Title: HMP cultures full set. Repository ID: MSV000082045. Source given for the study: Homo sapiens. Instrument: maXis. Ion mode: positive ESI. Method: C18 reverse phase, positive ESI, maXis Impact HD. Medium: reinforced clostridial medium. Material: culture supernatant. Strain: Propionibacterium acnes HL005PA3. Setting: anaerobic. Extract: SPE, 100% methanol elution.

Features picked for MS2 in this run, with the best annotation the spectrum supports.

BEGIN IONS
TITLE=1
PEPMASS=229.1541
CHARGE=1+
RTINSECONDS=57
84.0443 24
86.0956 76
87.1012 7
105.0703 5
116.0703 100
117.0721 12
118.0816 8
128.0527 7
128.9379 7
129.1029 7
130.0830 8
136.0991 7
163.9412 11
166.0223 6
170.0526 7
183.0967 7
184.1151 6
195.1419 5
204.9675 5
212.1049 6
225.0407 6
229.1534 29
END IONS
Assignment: C11H21N2O3+; most likely C11H20N2O3 as [M+H]+. No structure assigned. Likely class: Carboxylic acids and derivatives. (p = 0.92).
Possible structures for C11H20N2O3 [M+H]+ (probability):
- H-Ile-Pro-OH, CCC(C)C(N)C(=O)N1CCCC1C(=O)O: 0.10
- Leucylproline, CC(C)CC(N)C(=O)N1CCCC1C(=O)O: 0.07
- other: 0.83
Peak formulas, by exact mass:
- 84.0443 = C4H6NO+ (loss of C7H15NO2)
- 86.0956 = C5H12N+ (loss of C6H9NO3)
- 105.0703 = C8H9+ (loss of C3H12N2O3)
- 116.0703 = C5H10NO2+ (loss of C6H11NO)
- 129.1029 = C6H13N2O+ (loss of C5H8O2)
- 229.1534 = C11H21N2O3+ precursor

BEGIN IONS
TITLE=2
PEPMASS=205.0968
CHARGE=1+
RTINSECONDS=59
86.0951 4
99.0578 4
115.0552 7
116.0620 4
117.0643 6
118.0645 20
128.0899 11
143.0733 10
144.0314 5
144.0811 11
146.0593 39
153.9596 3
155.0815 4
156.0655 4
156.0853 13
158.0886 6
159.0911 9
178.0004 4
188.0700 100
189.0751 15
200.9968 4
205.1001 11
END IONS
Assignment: Tentative: Tryptophan (C11H12N2O2, [M+H]+), NC(Cc1c[nH]c2ccccc12)C(=O)O, or a close isomer. Could also be O=C(O)CNCc1c[nH]c2ccccc12. Belongs to Indoles and derivatives.
Peak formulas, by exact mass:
- 117.0643 = C4H9N2O2+ (loss of C7H4)
- 118.0645 = C8H8N+ (loss of C3H5NO2)
- 143.0733 = C10H9N+•
- 144.0811 = C10H10N+ (loss of CH3NO2)
- 146.0593 = C9H8NO+ (loss of C2H5NO)
- 159.0911 = C10H11N2+ (loss of CH2O2)
- 188.0700 = C11H10NO2+ (loss of NH3)

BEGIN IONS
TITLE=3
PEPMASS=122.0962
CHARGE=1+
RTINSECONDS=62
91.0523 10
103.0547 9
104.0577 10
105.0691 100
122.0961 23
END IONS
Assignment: Composition C8H12N+; not identified further. (p = 1.00).
Peak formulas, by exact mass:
- 105.0691 = C8H9+ (loss of NH3)
- 122.0961 = C8H12N+ precursor
